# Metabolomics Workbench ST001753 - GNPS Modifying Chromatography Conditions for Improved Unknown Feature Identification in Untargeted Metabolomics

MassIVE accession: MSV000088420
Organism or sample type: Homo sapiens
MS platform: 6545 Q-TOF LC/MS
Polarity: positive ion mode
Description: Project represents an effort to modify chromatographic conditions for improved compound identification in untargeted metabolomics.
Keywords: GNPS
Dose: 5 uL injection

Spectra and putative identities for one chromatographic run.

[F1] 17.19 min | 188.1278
58.0656, 1000 C3H8N+ (C6H10O3 lost)
69.0340, 58 C4H5O+ (C5H13NO2 lost)
114.0912, 295 C6H12NO+ (C3H6O2 lost)
160.0270, 66
170.1165, 90 C9H16NO2+ (H2O lost)
188.1273, 917 C9H18NO3+ (precursor)
ID: The ion is C9H18NO3+. Estimated probability 0.99.

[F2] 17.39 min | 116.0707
42.0344, 791 C2H4N+ (C3H6O2 lost)
43.0423, 29
44.0503, 988 C2H6N+ (C3H4O2 lost)
45.0343, 63 C2H5O+ (C3H5NO lost)
56.0500, 316 C3H6N+ (C2H4O2 lost)
57.0573, 246
58.0654, 82 C3H8N+ (C2H2O2 lost)
59.0135, 29
59.0728, 27
70.0654, 1000 C4H8N+ (CH2O2 lost)
71.0737, 359
74.0971, 33
88.0762, 54 C4H10NO+ (CO lost)
116.0700, 183 C5H10NO2+ (precursor)
ID: The ion is C5H10NO2+. Estimated probability 1.00.

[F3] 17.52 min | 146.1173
43.0185, 360 C2H3O+ (C5H13NO lost)
44.0507, 29
45.0340, 367 C2H5O+ (C5H11NO lost)
60.0808, 211 C3H10N+ (C4H6O2 lost)
69.0325, 27
87.0443, 1000 C4H7O2+ (C3H9N lost)
146.1159, 50 C7H16NO2+ (precursor)
ID: Likely formula C7H16NO2 ([M]+, ion C7H16NO2+). Estimated probability 0.90.
Candidates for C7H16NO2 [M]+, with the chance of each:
- Deoxycarnitine, C[N+](C)(C)CCCC(=O)O 0.50
- Acetylcholine, CC(=O)OCC[N+](C)(C)C 0.10
- not listed 0.40

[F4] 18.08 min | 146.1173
41.0385, 22
43.0185, 1000 C2H3O+ (C5H13NO lost)
45.0345, 358
59.0735, 59
60.0808, 413 C3H10N+ (C4H6O2 lost)
87.0443, 847 C4H7O2+ (C3H9N lost)
91.0542, 81
146.1147, 31
ID: Likely formula C7H16NO2 ([M]+, ion C7H16NO2+). Estimated probability 0.89.
Candidates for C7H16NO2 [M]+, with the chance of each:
- Deoxycarnitine, C[N+](C)(C)CCCC(=O)O 0.49
- Acetylcholine, CC(=O)OCC[N+](C)(C)C 0.10
- not listed 0.41

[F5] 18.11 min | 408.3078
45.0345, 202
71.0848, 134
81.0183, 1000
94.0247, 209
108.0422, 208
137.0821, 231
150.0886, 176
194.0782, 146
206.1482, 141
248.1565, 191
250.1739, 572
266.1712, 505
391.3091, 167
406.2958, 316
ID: Unassigned.

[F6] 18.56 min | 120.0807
65.0396, 42
67.0293, 34
77.0386, 565 C6H5+ (C2H5N lost)
91.0545, 312 C7H7+ (CH3N lost)
91.1110, 41
93.0560, 44
93.0681, 87
94.0378, 53
94.0648, 62 C6H8N+ (C2H2 lost)
102.0482, 60
103.0544, 1000 C8H7+ (NH3 lost)
120.0807, 466 C8H10N+ (precursor)
ID: The ion is C8H10N+. Estimated probability 1.00.

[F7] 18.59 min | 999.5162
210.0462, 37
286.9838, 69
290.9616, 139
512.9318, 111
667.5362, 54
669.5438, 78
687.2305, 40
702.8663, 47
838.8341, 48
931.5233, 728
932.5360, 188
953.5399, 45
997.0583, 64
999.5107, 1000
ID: Unknown.

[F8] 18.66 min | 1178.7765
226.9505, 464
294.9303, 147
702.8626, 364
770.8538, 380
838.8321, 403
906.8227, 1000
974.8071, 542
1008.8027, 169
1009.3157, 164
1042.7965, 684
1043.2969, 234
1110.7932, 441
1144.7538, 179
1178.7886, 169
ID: Unassigned.

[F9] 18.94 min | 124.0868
42.0347, 617 C2H4N+ (C4H6N2 lost)
83.0609, 686 C4H7N2+ (C2H3N lost)
124.0868, 1000 C6H10N3+ (precursor)
ID: The ion is C6H10N3+. Estimated probability 0.97.

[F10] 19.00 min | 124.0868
42.0341, 1000 C2H4N+ (C4H6N2 lost)
66.0332, 31
83.0594, 503 C4H7N2+ (C2H3N lost)
96.0536, 36
104.0577, 120
124.0855, 686 C6H10N3+ (precursor)
ID: The ion is C6H10N3+. Estimated probability 0.98.

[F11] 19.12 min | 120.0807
42.0351, 25
51.0230, 49 C4H3+ (C4H7N lost)
77.0388, 486 C6H5+ (C2H5N lost)
91.0540, 166 C7H7+ (CH3N lost)
93.0696, 135 C7H9+ (HCN lost)
103.0540, 1000 C8H7+ (NH3 lost)
118.0660, 33
120.0805, 337 C8H10N+ (precursor)
ID: The ion is C8H10N+. Estimated probability 1.00.

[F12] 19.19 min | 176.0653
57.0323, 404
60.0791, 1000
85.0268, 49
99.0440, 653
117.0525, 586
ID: No confident match or formula.

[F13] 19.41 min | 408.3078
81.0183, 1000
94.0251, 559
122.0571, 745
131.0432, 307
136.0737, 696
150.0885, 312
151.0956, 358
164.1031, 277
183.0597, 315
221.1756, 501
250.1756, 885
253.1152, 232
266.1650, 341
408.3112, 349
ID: No annotation.

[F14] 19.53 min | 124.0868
41.0387, 46 C3H5+ (C3H5N3 lost)
42.0343, 655 C2H4N+ (C4H6N2 lost)
79.0365, 61
79.0540, 48
80.0502, 35 C5H6N+ (CH4N2 lost)
83.0605, 366 C4H7N2+ (C2H3N lost)
107.0607, 118 C6H7N2+ (NH3 lost)
124.0864, 1000 C6H10N3+ (precursor)
ID: The ion is C6H10N3+. Estimated probability 1.00.

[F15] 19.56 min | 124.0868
42.0346, 848 C2H4N+ (C4H6N2 lost)
44.0220, 31
69.0089, 130
79.0543, 33
83.0610, 545 C4H7N2+ (C2H3N lost)
86.9393, 19
93.0552, 91
95.0575, 86
106.0628, 31
107.0605, 224 C6H7N2+ (NH3 lost)
124.0868, 1000 C6H10N3+ (precursor)
ID: The ion is C6H10N3+. Estimated probability 1.00.

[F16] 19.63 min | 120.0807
42.0336, 30
65.0387, 43 C5H5+ (C3H5N lost)
77.0386, 455 C6H5+ (C2H5N lost)
80.0490, 26
91.0539, 238 C7H7+ (CH3N lost)
93.0691, 97 C7H9+ (HCN lost)
103.0542, 1000 C8H7+ (NH3 lost)
118.0621, 28
120.0806, 386 C8H10N+ (precursor)
ID: The ion is C8H10N+. Estimated probability 1.00.

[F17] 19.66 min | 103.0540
45.0537, 85
51.0230, 213 C4H3+ (C4H4 lost)
70.0615, 147
75.9938, 29
77.0382, 1000 C6H5+ (C2H2 lost)
103.0562, 429
ID: The ion is C8H7+. Class: Benzene and substituted derivatives. Estimated probability 1.00.

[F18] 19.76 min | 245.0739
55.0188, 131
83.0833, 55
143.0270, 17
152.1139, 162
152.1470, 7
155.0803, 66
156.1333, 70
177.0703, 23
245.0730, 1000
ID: No annotation.

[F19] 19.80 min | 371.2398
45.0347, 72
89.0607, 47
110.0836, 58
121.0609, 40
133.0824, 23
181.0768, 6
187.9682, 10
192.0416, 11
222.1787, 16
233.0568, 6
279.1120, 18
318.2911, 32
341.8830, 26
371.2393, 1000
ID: Not annotated.

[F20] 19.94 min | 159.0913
58.0640, 121
88.0761, 322
93.0552, 120
115.0524, 129
117.0569, 676 C8H7N+•
118.0672, 54
130.0648, 475 C9H8N+ (CH3N lost)
130.8685, 22
132.0806, 1000 C9H10N+ (HCN lost)
142.0646, 780 C10H8N+ (NH3 lost)
143.0721, 42
157.0701, 21
159.0903, 374 C10H11N2+ (precursor)
ID: Likely formula C10H10N2 ([M+H]+, ion C10H11N2+). Estimated probability 0.78.
Candidates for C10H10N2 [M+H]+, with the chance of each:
- 1,2,3,4-tetrahydropyrrolo[2,3-b]indole, c1ccc2c3c([nH]c2c1)NCC3 0.14
- not listed 0.86

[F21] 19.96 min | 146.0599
45.0340, 50
60.0789, 33
87.0443, 90
91.0542, 465 C7H7+ (C2HNO lost)
100.0209, 49
117.0577, 178 C8H7N+•
118.0646, 1000 C8H8N+ (CO lost)
128.0786, 33
129.0455, 23
146.0591, 64 C9H8NO+ (precursor)
ID: The ion is C9H8NO+. Estimated probability 1.00.

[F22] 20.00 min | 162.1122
43.0182, 1000 C2H3O+ (C5H13NO2 lost)
60.0803, 354 C3H10N+ (C4H6O3 lost)
72.0812, 75 C4H10N+ (C3H6O3 lost)
73.0823, 42
85.0286, 498 C4H5O2+ (C3H11NO lost)
90.0791, 117
100.1099, 80
102.0914, 78 C5H12NO+ (C2H4O2 lost)
103.0388, 376 C4H7O3+ (C3H9N lost)
120.0807, 151
134.0965, 89
162.1109, 616 C7H16NO3+ (precursor)
ID: The ion is C7H16NO3+. Estimated probability 1.00.

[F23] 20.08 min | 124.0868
42.0345, 1000 C2H4N+ (C4H6N2 lost)
66.0343, 69 C4H4N+ (C2H6N2 lost)
70.0641, 53 C4H8N+ (C2H2N2 lost)
83.0608, 950 C4H7N2+ (C2H3N lost)
107.0605, 146 C6H7N2+ (NH3 lost)
109.0598, 59
124.0872, 848 C6H10N3+ (precursor)
ID: The ion is C6H10N3+. Estimated probability 1.00.

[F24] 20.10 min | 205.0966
118.0655, 411 C8H8N+ (C3H5NO2 lost)
127.0513, 27
130.0634, 23
132.0824, 110
142.0646, 137 C10H8N+ (CH5NO2 lost)
142.0957, 20
143.0662, 37
144.0797, 130 C10H10N+ (CH3NO2 lost)
146.0598, 1000 C9H8NO+ (C2H5NO lost)
159.0893, 56
187.1096, 20
188.0688, 145
ID: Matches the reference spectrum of Tryptophan. Formula C11H12N2O2, ion [M+H]+, structure NC(Cc1c[nH]c2ccccc12)C(=O)O.

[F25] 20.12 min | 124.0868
42.0346, 1000 C2H4N+ (C4H6N2 lost)
83.0599, 291 C4H7N2+ (C2H3N lost)
90.0441, 45
107.0586, 89
124.0867, 855 C6H10N3+ (precursor)
ID: Likely formula C6H9N3 ([M+H]+, ion C6H10N3+). Estimated probability 0.99.
Candidates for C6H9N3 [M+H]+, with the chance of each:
- 2,4,6-trimethyl-1,3,5-triazine, Cc1nc(C)nc(C)n1 0.11
- Cyanomethine, Cc1cc(N)nc(C)n1 0.09
- 2,5-dimethylpyrimidin-4-amine, Cc1ncc(C)c(N)n1 0.03
- not listed 0.77

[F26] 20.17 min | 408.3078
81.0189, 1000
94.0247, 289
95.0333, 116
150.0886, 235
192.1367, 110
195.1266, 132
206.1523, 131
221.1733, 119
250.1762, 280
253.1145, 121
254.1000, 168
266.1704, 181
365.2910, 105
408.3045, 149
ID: Not annotated.

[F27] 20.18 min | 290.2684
43.0542, 73 C3H7+
57.0700, 41 C4H9+
60.0438, 53 C2H6NO+
71.0858, 61 C5H11+
74.0602, 169 C3H8NO+
84.0413, 39
85.1011, 88 C6H13+
122.0804, 144 C4H12NO3+ (C12H24 lost)
164.1131, 76
219.1749, 51
229.1051, 43
242.2486, 603 C15H32NO+ (CH4O2 lost)
272.2602, 110
290.2687, 1000 C16H36NO3+ (precursor)
ID: Likely formula C16H35NO3 ([M+H]+, ion C16H36NO3+). Class: Organonitrogen compounds. Estimated probability 0.76.
Candidates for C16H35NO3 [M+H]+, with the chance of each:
- N,N-bis(2-hydroxyethyl)dodecan-1-amine oxide, CCCCCCCCCCCC[N+]([O-])(CCO)CCO 0.38
- not listed 0.62

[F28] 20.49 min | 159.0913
56.0507, 52
91.0538, 53 C7H7+ (C3H4N2 lost)
104.0490, 22
105.0708, 41
115.0550, 610 C9H7+ (CH4N2 lost)
117.0558, 153
118.0654, 55 C8H8N+ (C2H3N lost)
119.0755, 30
130.0652, 531 C9H8N+ (CH3N lost)
132.0803, 1000 C9H10N+ (HCN lost)
133.0789, 35
140.0488, 46
142.0646, 482 C10H8N+ (NH3 lost)
159.0904, 354 C10H11N2+ (precursor)
ID: Likely formula C10H10N2 ([M+H]+, ion C10H11N2+). Class: Indoles and derivatives. Estimated probability 0.92.
Candidates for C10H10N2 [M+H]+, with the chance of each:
- 1,2,3,4-tetrahydropyrrolo[2,3-b]indole, c1ccc2c3c([nH]c2c1)NCC3 0.39
- 3-(aziridin-2-yl)-1H-indole, c1ccc2c(C3CN3)c[nH]c2c1 0.10
- 2-(1H-indol-3-yl)ethanimine, N=CCc1c[nH]c2ccccc12 0.06
- not listed 0.45

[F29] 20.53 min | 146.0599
91.0538, 333 C7H7+ (C2HNO lost)
117.0574, 108 C8H7N+•
118.0648, 1000 C8H8N+ (CO lost)
146.0603, 124 C9H8NO+ (precursor)
ID: The ion is C9H8NO+. Estimated probability 1.00.

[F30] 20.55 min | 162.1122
41.0398, 130
43.0184, 583 C2H3O+ (C5H13NO2 lost)
57.0342, 199 C3H5O+ (C4H11NO2 lost)
58.0647, 63 C3H8N+ (C4H8O3 lost)
59.0740, 42
60.0817, 562 C3H10N+ (C4H6O3 lost)
61.0272, 44
85.0281, 788 C4H5O2+ (C3H11NO lost)
88.0743, 27
102.0919, 595 C5H12NO+ (C2H4O2 lost)
103.0394, 1000 C4H7O3+ (C3H9N lost)
162.1116, 270 C7H16NO3+ (precursor)
ID: The ion is C7H16NO3+. Estimated probability 1.00.

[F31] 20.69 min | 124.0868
42.0345, 775 C2H4N+ (C4H6N2 lost)
66.0344, 18
83.0602, 410 C4H7N2+ (C2H3N lost)
94.0274, 42
124.0872, 1000 C6H10N3+ (precursor)
ID: The ion is C6H10N3+. Estimated probability 0.98.

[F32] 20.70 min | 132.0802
41.0396, 117
44.0496, 118 C2H6N+ (C7H4 lost)
57.0584, 76
62.9292, 438
69.0694, 239
77.0380, 56 C6H5+ (C3H5N lost)
79.0533, 58 C6H7+ (C3H3N lost)
86.0965, 564
88.0783, 58
104.0500, 108 C7H6N+ (C2H4 lost)
105.0679, 98
115.0542, 246 C9H7+ (NH3 lost)
117.0572, 1000 C8H7N+•
132.0803, 711 C9H10N+ (precursor)
ID: The ion is C9H10N+. Estimated probability 1.00.

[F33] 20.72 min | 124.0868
42.0343, 968 C2H4N+ (C4H6N2 lost)
66.0343, 302 C4H4N+ (C2H6N2 lost)
83.0605, 711 C4H7N2+ (C2H3N lost)
83.1002, 20
106.0630, 31
107.0611, 129 C6H7N2+ (NH3 lost)
124.0866, 1000 C6H10N3+ (precursor)
ID: The ion is C6H10N3+. Estimated probability 1.00.
